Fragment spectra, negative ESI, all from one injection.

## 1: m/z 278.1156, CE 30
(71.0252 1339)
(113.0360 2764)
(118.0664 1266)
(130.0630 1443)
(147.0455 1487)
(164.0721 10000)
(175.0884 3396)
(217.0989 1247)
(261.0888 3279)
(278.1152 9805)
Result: Ion formula C13H16N3O4-; adduct and structure open. Estimated probability 1.00. Retention time: 4.3 min.
Fragment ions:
  278.1152: C13H16N3O4- precursor
  261.0888: C13H13N2O4- (loss of NH3)
  217.0989: C12H13N2O2- (loss of CH3NO2)
  175.0884: C10H11N2O-
  164.0721: C9H10NO2-
  147.0455: C9H7O2-
  130.0630: C4H8N3O2-
  118.0664: C8H8N-
  113.0360: C4H5N2O2-
  71.0252: C2H3N2O-

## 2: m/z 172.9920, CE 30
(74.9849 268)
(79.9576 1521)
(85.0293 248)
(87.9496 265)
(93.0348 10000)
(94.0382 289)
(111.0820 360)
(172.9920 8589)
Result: Phenylsulfate, O=S(=O)(O)Oc1ccccc1; C6H6O4S, [M-H]-. No standard was run. Estimated probability 0.94. Retention time: 4.4 min.
Structure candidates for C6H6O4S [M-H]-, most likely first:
  Phenylsulfate, O=S(=O)(O)Oc1ccccc1: 0.94
  something else: 0.06
Fragment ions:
  172.9920: C6H5O4S- precursor
  93.0348: C6H5O- (loss of SO3)

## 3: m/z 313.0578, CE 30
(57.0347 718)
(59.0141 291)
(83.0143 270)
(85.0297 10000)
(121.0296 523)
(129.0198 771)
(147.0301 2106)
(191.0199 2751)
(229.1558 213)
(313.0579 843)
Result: Ion C13H13O9-, likely [M-H]- of C13H14O9; structure open. Estimated probability 0.99. Retention time: 4.7 min.
Structure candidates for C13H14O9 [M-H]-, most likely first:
  2-benzoyloxy-3,4,5-trihydroxyhexanedioic acid, O=C(OC(C(=O)O)C(O)C(O)C(O)C(=O)O)c1ccccc1: 0.46
  something else: 0.54
Fragment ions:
  313.0579: C13H13O9- precursor
  191.0199: C6H7O7-
  147.0301: C5H7O5-
  129.0198: C5H5O4-
  121.0296: C7H5O2-
  85.0297: C4H5O2-
  57.0347: C3H5O-

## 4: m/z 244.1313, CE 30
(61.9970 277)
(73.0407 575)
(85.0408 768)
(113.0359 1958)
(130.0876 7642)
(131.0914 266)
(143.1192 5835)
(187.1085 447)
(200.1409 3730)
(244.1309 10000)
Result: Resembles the [M-H]- spectrum of Gly-Gly-Gly (NCC(=O)NCC(=O)NCC(=O)O, m/z 188.0677); the precursor differs by +C4H8. Ion C10H18N3O4-, neutral C10H19N3O4. Retention time: 4.1 min.
Fragment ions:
  244.1309: C10H18N3O4- precursor
  200.1409: C9H18N3O2- (loss of CO2)
  187.1085: C8H15N2O3- (loss of C2H3NO)
  143.1192: C7H15N2O-
  130.0876: C6H12NO2-
  113.0359: C4H5N2O2-
  85.0408: C3H5N2O-
  73.0407: C2H5N2O-

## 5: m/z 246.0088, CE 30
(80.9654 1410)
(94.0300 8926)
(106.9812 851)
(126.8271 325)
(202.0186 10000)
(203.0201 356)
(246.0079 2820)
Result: Ion C8H8NO6S-, likely [M-H]- of C8H9NO6S; structure open. Estimated probability 0.98. Retention time: 4.5 min.
Fragment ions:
  246.0079: C8H8NO6S- precursor
  202.0186: C7H8NO4S- (loss of CO2)
  106.9812: C2H3O3S-
  94.0300: C5H4NO-
  80.9654: HO3S-

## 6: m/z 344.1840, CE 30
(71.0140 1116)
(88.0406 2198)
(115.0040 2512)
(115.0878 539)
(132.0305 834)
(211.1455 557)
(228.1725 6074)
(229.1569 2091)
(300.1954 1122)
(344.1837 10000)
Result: Ion formula C15H26N3O6-; adduct and structure open. Estimated probability 1.00. Retention time: 4.0 min.
Fragment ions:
  344.1837: C15H26N3O6- precursor
  229.1569: C11H21N2O3-
  228.1725: C11H22N3O2-
  211.1455: C11H19N2O2-
  132.0305: C4H6NO4-
  115.0878: C5H11N2O-
  115.0040: C4H3O4-
  88.0406: C3H6NO2-
  71.0140: C3H3O2-

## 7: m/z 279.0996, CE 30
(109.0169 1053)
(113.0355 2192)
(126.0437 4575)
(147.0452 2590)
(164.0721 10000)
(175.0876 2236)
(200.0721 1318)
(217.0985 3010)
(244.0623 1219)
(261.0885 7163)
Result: Asp-Phe, C13H16N2O5, [M-H]-, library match (level 2). SMILES NC(CC(=O)O)C(O)=NC(Cc1ccccc1)C(=O)O. Retention time: 4.7 min.
Fragment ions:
  261.0885: C13H13N2O4- (loss of H2O)
  244.0623: C13H10NO4- (loss of H2O + NH3)
  217.0985: C12H13N2O2- (loss of CH2O3)
  200.0721: C12H10NO2- (loss of CH5NO3)
  175.0876: C10H11N2O-
  164.0721: C9H10NO2-
  147.0452: C9H7O2-
  126.0437: C5H6N2O2-•
  113.0355: C4H5N2O2-
  109.0169: C5H3NO2-•

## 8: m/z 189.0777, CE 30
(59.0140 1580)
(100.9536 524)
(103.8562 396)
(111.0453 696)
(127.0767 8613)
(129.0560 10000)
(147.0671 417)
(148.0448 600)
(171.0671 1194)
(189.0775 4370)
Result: Ion formula C8H13O5-; adduct and structure open. Estimated probability 1.00. Retention time: 4.5 min.
Fragment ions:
  189.0775: C8H13O5- precursor
  171.0671: C8H11O4- (loss of H2O)
  147.0671: C6H11O4- (loss of C2H2O)
  129.0560: C6H9O3- (loss of C2H4O2)
  127.0767: C7H11O2- (loss of CH2O3)
  111.0453: C6H7O2- (loss of C2H6O3)
  59.0140: C2H3O2-

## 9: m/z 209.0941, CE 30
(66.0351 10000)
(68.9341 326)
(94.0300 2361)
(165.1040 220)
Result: Ion C10H13N2O3-, likely [M-H]- of C10H14N2O3; structure open. Estimated probability 0.97. Retention time: 3.9 min.
Structure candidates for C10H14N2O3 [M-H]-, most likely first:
  3-methyl-2-(1H-pyrrole-2-carbonylamino)butanoic acid, CC(C)C(NC(=O)c1ccc[nH]1)C(=O)O: 0.28
  1-(6-hydroxy-3-pyridyl)-4-(methylamino)butan-1-one, CNCCCC(=O)c1ccc(O)nc1O: 0.05
  CC(C)C(N)C(=O)n1cccc1C(=O)O (in silico): 0.03
  something else: 0.64
Fragment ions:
  94.0300: C5H4NO-
  66.0351: C4H4N-

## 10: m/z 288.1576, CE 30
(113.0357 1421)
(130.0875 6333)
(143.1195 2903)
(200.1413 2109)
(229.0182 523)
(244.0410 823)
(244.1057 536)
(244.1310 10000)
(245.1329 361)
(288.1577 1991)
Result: Ion C12H22N3O5-, likely [M-H]- of C12H23N3O5; structure open. Estimated probability 0.98. Retention time: 4.1 min.
Structure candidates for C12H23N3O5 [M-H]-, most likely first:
  Thr-Gly-Ile, CCC(C)C(NC(=O)CNC(=O)C(N)C(C)O)C(=O)O: 0.07
  Thr-Gly-Leu, CC(C)CC(NC(=O)CNC(=O)C(N)C(C)O)C(=O)O: 0.05
  Gly-Thr-Leu, CC(C)CC(NC(=O)C(NC(=O)CN)C(C)O)C(=O)O: 0.03
  something else: 0.85
Fragment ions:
  288.1577: C12H22N3O5- precursor
  244.1310: C10H18N3O4- (loss of C2H4O)
  200.1413: C9H18N3O2- (loss of C3H4O3)
  143.1195: C7H15N2O-
  130.0875: C6H12NO2-
  113.0357: C4H5N2O2-

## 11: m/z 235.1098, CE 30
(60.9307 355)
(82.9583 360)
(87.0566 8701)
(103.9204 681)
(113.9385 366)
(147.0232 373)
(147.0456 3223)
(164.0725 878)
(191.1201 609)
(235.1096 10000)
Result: Ion formula C12H15N2O3-; adduct and structure open. Estimated probability 0.99. Retention time: 4.5 min.
Fragment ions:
  235.1096: C12H15N2O3- precursor
  191.1201: C11H15N2O- (loss of CO2)
  164.0725: C9H10NO2- (loss of C3H5NO)
  147.0456: C9H7O2- (loss of C3H8N2O)
  87.0566: C3H7N2O-

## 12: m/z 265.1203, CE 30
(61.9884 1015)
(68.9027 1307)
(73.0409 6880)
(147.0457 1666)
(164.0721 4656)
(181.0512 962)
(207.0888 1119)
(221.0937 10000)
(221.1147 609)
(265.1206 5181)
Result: Ion formula C13H17N2O4-; adduct and structure open. Estimated probability 0.99. Retention time: 4.5 min.
Fragment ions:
  265.1206: C13H17N2O4- precursor
  221.0937: C11H13N2O3- (loss of C2H4O)
  181.0512: C9H9O4- (loss of C4H8N2)
  164.0721: C9H10NO2-
  147.0457: C9H7O2-
  73.0409: C2H5N2O-

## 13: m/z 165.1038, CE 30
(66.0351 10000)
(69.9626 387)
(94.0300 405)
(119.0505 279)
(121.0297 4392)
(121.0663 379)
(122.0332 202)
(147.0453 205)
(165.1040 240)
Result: Ion C9H13N2O-, likely [M-H]- of C9H14N2O; structure open. Estimated probability 0.97. Retention time: 4.8 min.
Fragment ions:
  165.1040: C9H13N2O- precursor
  94.0300: C5H4NO- (loss of C4H9N)
  66.0351: C4H4N- (loss of C5H9NO)

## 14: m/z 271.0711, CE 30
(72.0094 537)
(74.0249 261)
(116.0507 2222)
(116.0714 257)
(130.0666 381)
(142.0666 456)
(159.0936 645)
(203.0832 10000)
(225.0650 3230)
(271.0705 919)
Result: Ion formula C12H12N2NaO4-; adduct and structure open. This ion alone may not settle the call. Estimated probability 0.92. Retention time: 4.5 min.
Fragment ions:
  271.0705: C12H12N2NaO4- precursor
  225.0650: C11H10N2NaO2- (loss of CH2O2)
  203.0832: C11H11N2O2- (loss of CHNaO2)
  159.0936: C10H11N2-
  142.0666: C10H8N-
  116.0507: C8H6N-
  72.0094: C2H2NO2-

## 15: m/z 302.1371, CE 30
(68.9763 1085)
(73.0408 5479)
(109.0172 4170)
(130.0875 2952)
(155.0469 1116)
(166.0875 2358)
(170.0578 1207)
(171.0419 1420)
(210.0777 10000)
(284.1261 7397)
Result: Ion C12H20N3O6-, likely [M-H]- of C12H21N3O6; structure open. Estimated probability 0.99. Retention time: 3.9 min.
Structure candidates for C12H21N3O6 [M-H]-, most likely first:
  Gly-Asp-Ile, CCC(C)C(NC(=O)C(CC(=O)O)NC(=O)CN)C(=O)O: 0.16
  Gly-Asp-Leu, CC(C)CC(NC(=O)C(CC(=O)O)NC(=O)CN)C(=O)O: 0.11
  something else: 0.73
Fragment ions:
  284.1261: C12H18N3O5- (loss of H2O)
  210.0777: C10H12NO4- (loss of C2H8N2O2)
  171.0419: C6H7N2O4-
  170.0578: C6H8N3O3-
  166.0875: C9H12NO2-
  155.0469: C6H7N2O3-
  130.0875: C6H12NO2-
  109.0172: C5H3NO2-•
  73.0408: C2H5N2O-

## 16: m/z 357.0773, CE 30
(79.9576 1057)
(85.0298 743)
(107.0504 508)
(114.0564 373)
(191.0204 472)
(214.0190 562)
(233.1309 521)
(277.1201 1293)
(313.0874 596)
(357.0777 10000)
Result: Ion C14H17N2O7S-, likely [M-H]- of C14H18N2O7S; structure open. Likely class: Carboxylic acids and derivatives. Estimated probability 0.97. Retention time: 4.0 min.
Structure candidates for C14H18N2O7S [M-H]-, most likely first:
  NC(Cc1ccc(OS(=O)(=O)O)cc1)C(=O)N1CCCC1C(=O)O (in silico): 0.19
  something else: 0.81
Fragment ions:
  357.0777: C14H17N2O7S- precursor
  313.0874: C13H17N2O5S- (loss of CO2)
  277.1201: C14H17N2O4- (loss of SO3)
  233.1309: C13H17N2O2-
  214.0190: C8H8NO4S-
  191.0204: C6H7O7-
  114.0564: C5H8NO2-
  107.0504: C7H7O-
  85.0298: C4H5O2-

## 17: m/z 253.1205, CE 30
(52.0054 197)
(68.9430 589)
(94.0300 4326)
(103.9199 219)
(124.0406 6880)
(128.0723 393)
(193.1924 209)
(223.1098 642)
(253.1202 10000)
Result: Ion C12H17N2O4-, likely [M-H]- of C12H18N2O4; structure open. Estimated probability 1.00. Retention time: 4.0 min.
Structure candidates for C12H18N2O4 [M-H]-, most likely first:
  pyrraline, NC(CCCCn1c(C=O)ccc1CO)C(=O)O: 0.23
  Pyridosine, Cc1cc(=O)c(O)cn1CCCCC(N)C(=O)O: 0.06
  NC(CCCC[n+]1cc([O-])cc(CO)c1)C(=O)O: 0.03
  CCCCC(Nn1c(C=O)ccc1CO)C(=O)O: 0.03
  something else: 0.65
Fragment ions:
  253.1202: C12H17N2O4- precursor
  223.1098: C11H15N2O3- (loss of CH2O)
  128.0723: C6H10NO2-
  124.0406: C6H6NO2-
  94.0300: C5H4NO-

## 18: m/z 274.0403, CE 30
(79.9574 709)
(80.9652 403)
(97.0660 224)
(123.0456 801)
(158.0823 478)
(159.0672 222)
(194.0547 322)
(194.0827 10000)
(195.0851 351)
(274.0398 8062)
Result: Ion C10H12NO6S-, likely [M-H]- of C10H13NO6S; structure open. Estimated probability 0.98. Retention time: 4.4 min.
Fragment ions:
  274.0398: C10H12NO6S- precursor
  194.0827: C10H12NO3- (loss of SO3)
  158.0823: C7H12NO3-
  123.0456: C7H7O2-
  80.9652: HO3S-

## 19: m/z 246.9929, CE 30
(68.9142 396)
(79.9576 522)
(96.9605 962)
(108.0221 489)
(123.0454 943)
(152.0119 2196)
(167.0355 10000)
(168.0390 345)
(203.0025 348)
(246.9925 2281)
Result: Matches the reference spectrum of vanillic acid sulfateacid lactone. Formula C8H8O7S, ion [M-H]-, structure OC(=O)c1ccc(OS(=O)(=O)O)c(OC)c1. Retention time: 4.2 min.
Fragment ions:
  246.9925: C8H7O7S- precursor
  203.0025: C7H7O5S- (loss of CO2)
  167.0355: C8H7O4- (loss of SO3)
  152.0119: C7H4O4-•
  123.0454: C7H7O2-
  96.9605: HO4S- hydrogen sulfate

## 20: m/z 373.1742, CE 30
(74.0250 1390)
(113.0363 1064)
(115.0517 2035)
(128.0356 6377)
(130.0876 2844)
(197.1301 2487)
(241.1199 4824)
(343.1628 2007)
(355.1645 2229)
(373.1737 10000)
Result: Ion C15H25N4O7-, likely [M-H]- of C15H26N4O7; structure open. Estimated probability 0.97. Retention time: 4.1 min.
Fragment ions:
  373.1737: C15H25N4O7- precursor
  343.1628: C14H23N4O6- (loss of CH2O)
  241.1199: C11H17N2O4-
  197.1301: C10H17N2O2-
  130.0876: C6H12NO2-
  128.0356: C5H6NO3-
  115.0517: C4H7N2O2-
  113.0363: C4H5N2O2-
  74.0250: C2H4NO2-

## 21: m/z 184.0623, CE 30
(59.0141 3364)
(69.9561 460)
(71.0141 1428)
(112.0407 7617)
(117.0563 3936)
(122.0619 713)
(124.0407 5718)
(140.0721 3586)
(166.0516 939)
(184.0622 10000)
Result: Ion formula C8H10NO4-; adduct and structure open. Estimated probability 1.00. Retention time: 4.0 min.
Fragment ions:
  184.0622: C8H10NO4- precursor
  166.0516: C8H8NO3- (loss of H2O)
  140.0721: C7H10NO2- (loss of CO2)
  124.0407: C6H6NO2- (loss of C2H4O2)
  122.0619: C7H8NO- (loss of CH2O3)
  117.0563: C5H9O3- (loss of C3HNO)
  112.0407: C5H6NO2- (loss of C3H4O2)
  71.0141: C3H3O2-
  59.0141: C2H3O2-

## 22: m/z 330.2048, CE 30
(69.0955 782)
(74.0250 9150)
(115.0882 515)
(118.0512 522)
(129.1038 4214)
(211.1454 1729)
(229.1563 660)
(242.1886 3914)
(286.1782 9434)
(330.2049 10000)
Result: Ion C15H28N3O5-, likely [M-H]- of C15H29N3O5; structure open. Estimated probability 1.00. Retention time: 4.2 min.
Fragment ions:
  330.2049: C15H28N3O5- precursor
  286.1782: C13H24N3O4- (loss of C2H4O)
  229.1563: C11H21N2O3-
  211.1454: C11H19N2O2-
  129.1038: C6H13N2O-
  118.0512: C4H8NO3-
  115.0882: C5H11N2O-
  74.0250: C2H4NO2-

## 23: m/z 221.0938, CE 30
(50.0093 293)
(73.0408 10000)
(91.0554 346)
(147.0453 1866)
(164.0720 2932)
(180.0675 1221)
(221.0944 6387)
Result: Glycyl-phenylalanine, NCC(=O)NC(Cc1ccccc1)C(=O)O or a close isomer (C11H14N2O3, [M-H]-). Estimated probability 0.95. Retention time: 4.6 min.
Structure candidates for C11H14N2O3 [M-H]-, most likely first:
  Glycyl-phenylalanine, NCC(=O)NC(Cc1ccccc1)C(=O)O: 0.95
  something else: 0.05
Fragment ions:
  221.0944: C11H13N2O3- precursor
  180.0675: C9H10NO3- (loss of C2H3N)
  164.0720: C9H10NO2- (loss of C2H3NO)
  147.0453: C9H7O2- (loss of C2H6N2O)
  73.0408: C2H5N2O-

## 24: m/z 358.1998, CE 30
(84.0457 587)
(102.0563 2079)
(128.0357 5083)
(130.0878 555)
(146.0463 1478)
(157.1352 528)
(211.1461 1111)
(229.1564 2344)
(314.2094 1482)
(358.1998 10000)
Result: Ion formula C16H28N3O6-; adduct and structure open. Estimated probability 1.00. Retention time: 3.9 min.
Fragment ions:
  358.1998: C16H28N3O6- precursor
  314.2094: C15H28N3O4- (loss of CO2)
  229.1564: C11H21N2O3-
  211.1461: C11H19N2O2-
  157.1352: C8H17N2O-
  146.0463: C5H8NO4-
  130.0878: C6H12NO2-
  128.0357: C5H6NO3-
  102.0563: C4H8NO2-
  84.0457: C4H6NO-

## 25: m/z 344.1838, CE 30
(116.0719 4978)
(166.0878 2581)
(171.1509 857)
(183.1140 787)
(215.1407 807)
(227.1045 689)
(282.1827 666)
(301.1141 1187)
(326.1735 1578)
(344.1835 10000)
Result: Ion C15H26N3O6-, likely [M-H]- of C15H27N3O6; structure open. Estimated probability 0.98. Retention time: 4.4 min.
Structure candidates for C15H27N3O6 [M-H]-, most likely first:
  Glu-Val-Val, CC(C)C(NC(=O)C(NC(=O)C(N)CCC(=O)O)C(C)C)C(=O)O: 0.50
  something else: 0.50
Fragment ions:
  344.1835: C15H26N3O6- precursor
  326.1735: C15H24N3O5- (loss of H2O)
  282.1827: C14H24N3O3- (loss of CH2O3)
  227.1045: C10H15N2O4-
  215.1407: C10H19N2O3-
  183.1140: C9H15N2O2-
  171.1509: C9H19N2O-
  166.0878: C9H12NO2-
  116.0719: C5H10NO2-

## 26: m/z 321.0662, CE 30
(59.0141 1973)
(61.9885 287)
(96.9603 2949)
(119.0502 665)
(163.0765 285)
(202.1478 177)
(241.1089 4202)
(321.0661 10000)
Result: Ion C12H17O8S-, likely [M-H]- of C12H18O8S; structure open. Estimated probability 0.96. Retention time: 4.4 min.
Fragment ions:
  321.0661: C12H17O8S- precursor
  241.1089: C12H17O5- (loss of SO3)
  163.0765: C10H11O2-
  119.0502: C8H7O-
  96.9603: HO4S-
  59.0141: C2H3O2-

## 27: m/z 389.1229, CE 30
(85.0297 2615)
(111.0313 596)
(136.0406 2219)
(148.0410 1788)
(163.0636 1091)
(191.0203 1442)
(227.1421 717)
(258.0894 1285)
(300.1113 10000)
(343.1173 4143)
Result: Ion formula C16H17N6O6-; adduct and structure open. This ion alone may not settle the call. Estimated probability 0.91. Retention time: 4.4 min.
Fragment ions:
  343.1173: C15H15N6O4- (loss of CH2O2)
  300.1113: C14H14N5O3- (loss of C2H3NO3)
  258.0894: C13H12N3O3-
  163.0636: C9H9NO2-•
  148.0410: C8H6NO2-
  136.0406: C7H6NO2-
  85.0297: C4H5O2-

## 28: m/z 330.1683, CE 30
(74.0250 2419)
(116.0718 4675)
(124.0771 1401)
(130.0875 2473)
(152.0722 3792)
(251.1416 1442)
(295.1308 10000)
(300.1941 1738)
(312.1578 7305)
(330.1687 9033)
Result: Ion formula C14H24N3O6-; adduct and structure open. Estimated probability 1.00. Retention time: 4.5 min.
Fragment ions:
  330.1687: C14H24N3O6- precursor
  312.1578: C14H22N3O5- (loss of H2O)
  295.1308: C14H19N2O5- (loss of H2O + NH3)
  152.0722: C8H10NO2-
  130.0875: C6H12NO2-
  124.0771: C7H10NO-
  116.0718: C5H10NO2-
  74.0250: C2H4NO2-

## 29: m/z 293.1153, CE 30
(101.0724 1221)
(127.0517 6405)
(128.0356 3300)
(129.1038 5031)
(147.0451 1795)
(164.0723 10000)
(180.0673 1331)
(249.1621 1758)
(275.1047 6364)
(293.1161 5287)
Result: Ion formula C14H17N2O5-; adduct and structure open. Estimated probability 1.00. Retention time: 4.6 min.
Fragment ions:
  293.1161: C14H17N2O5- precursor
  275.1047: C14H15N2O4- (loss of H2O)
  180.0673: C9H10NO3-
  164.0723: C9H10NO2-
  147.0451: C9H7O2-
  129.1038: C6H13N2O-
  128.0356: C5H6NO3-
  127.0517: C5H7N2O2-
  101.0724: C4H9N2O-

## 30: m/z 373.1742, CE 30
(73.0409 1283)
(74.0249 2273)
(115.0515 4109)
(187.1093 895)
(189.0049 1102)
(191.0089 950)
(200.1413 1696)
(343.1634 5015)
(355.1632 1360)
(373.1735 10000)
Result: Ion C15H25N4O7-, likely [M-H]- of C15H26N4O7; structure open. Estimated probability 0.96. Retention time: 4.7 min.
Fragment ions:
  373.1735: C15H25N4O7- precursor
  355.1632: C15H23N4O6- (loss of H2O)
  343.1634: C14H23N4O6- (loss of CH2O)
  200.1413: C9H18N3O2-
  189.0049: C6H5O7-
  187.1093: C8H15N2O3-
  115.0515: C4H7N2O2-
  74.0249: C2H4NO2-
  73.0409: C2H5N2O-

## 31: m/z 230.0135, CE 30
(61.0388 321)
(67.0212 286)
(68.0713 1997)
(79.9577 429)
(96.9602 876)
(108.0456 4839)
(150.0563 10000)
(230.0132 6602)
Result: Ion C8H8NO5S-, likely [M-H]- of C8H9NO5S; structure open. Estimated probability 0.96. Retention time: 4.5 min.
Structure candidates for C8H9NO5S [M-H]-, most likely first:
  (3-acetamidophenyl) hydrogen sulfate, CC(=O)Nc1cccc(OS(=O)(=O)O)c1: 0.10
  Captan SO3, O=C1N=C(OS(=O)(=O)O)C2CC=CCC12: 0.06
  NC(=O)Cc1cccc(OS(=O)(=O)O)c1 (in silico): 0.05
  something else: 0.79
Fragment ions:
  230.0132: C8H8NO5S- precursor
  150.0563: C8H8NO2- (loss of SO3)
  108.0456: C6H6NO-
  96.9602: HO4S-

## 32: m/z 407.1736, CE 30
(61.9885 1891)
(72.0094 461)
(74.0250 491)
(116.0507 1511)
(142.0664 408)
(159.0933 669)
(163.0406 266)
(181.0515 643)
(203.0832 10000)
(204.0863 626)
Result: Ion formula C22H23N4O4-; adduct and structure open. Estimated probability 0.99. Retention time: 4.5 min.
Fragment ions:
  203.0832: C11H11N2O2-
  159.0933: C10H11N2-
  142.0664: C10H8N-
  116.0507: C8H6N-
  74.0250: C2H4NO2-
  72.0094: C2H2NO2-

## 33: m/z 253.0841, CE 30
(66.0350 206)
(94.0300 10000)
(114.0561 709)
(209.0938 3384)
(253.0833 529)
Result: Ion C11H13N2O5-, likely [M-H]- of C11H14N2O5; structure open. Likely class: Carboxylic acids and derivatives. Estimated probability 0.95. Retention time: 4.7 min.
Fragment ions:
  253.0833: C11H13N2O5- precursor
  209.0938: C10H13N2O3- (loss of CO2)
  114.0561: C5H8NO2-
  94.0300: C5H4NO-

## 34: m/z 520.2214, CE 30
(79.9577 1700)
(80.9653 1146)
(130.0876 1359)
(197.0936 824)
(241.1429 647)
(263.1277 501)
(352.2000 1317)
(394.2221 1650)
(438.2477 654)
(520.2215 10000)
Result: Unknown. Retention time: 4.5 min.

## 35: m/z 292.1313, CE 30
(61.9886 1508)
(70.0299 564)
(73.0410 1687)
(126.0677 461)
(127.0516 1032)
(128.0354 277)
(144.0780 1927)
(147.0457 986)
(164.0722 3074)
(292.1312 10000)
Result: Ion formula C14H18N3O4-; adduct and structure open. Estimated probability 1.00. Retention time: 4.4 min.
Fragment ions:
  292.1312: C14H18N3O4- precursor
  164.0722: C9H10NO2-
  147.0457: C9H7O2-
  144.0780: C5H10N3O2-
  128.0354: C5H6NO3-
  127.0516: C5H7N2O2-
  126.0677: C5H8N3O-
  73.0410: C2H5N2O-
  70.0299: C3H4NO-

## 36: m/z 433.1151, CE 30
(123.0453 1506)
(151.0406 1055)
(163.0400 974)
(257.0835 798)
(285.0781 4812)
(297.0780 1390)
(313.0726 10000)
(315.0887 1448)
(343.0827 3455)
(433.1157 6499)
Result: Ion C21H21O10-, likely [M-H]- of C21H22O10; structure open. Estimated probability 0.99. Retention time: 4.5 min.
Fragment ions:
  433.1157: C21H21O10- precursor
  343.0827: C18H15O7- (loss of C3H6O3)
  315.0887: C17H15O6-
  313.0726: C17H13O6-
  297.0780: C17H13O5-
  285.0781: C16H13O5-
  257.0835: C15H13O4-
  163.0400: C9H7O3-
  151.0406: C8H7O3-
  123.0453: C7H7O2-

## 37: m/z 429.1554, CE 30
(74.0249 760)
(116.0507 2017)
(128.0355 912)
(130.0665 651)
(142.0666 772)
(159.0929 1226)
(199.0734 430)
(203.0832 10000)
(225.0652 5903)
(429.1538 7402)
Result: Ion formula C22H22N4NaO4-; adduct and structure open. This ion alone may not settle the call. Estimated probability 0.95. Retention time: 4.5 min.
Fragment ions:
  429.1538: C22H22N4NaO4- precursor
  225.0652: C11H10N2NaO2-
  159.0929: C10H11N2-
  142.0666: C10H8N-
  130.0665: C9H8N-
  128.0355: C5H6NO3-
  116.0507: C8H6N-
  74.0249: C2H4NO2-

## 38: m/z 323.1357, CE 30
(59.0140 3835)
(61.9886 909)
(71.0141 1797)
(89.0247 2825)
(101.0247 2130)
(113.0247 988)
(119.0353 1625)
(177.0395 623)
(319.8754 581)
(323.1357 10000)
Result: Ion formula C13H23O9-; adduct and structure open. Estimated probability 1.00. Retention time: 4.6 min.
Fragment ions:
  323.1357: C13H23O9- precursor
  119.0353: C4H7O4-
  113.0247: C5H5O3-
  101.0247: C4H5O3-
  89.0247: C3H5O3-
  71.0141: C3H3O2-
  59.0140: C2H3O2-

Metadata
Instrument: Thermo Scientific Q Exactive Plus
MassIVE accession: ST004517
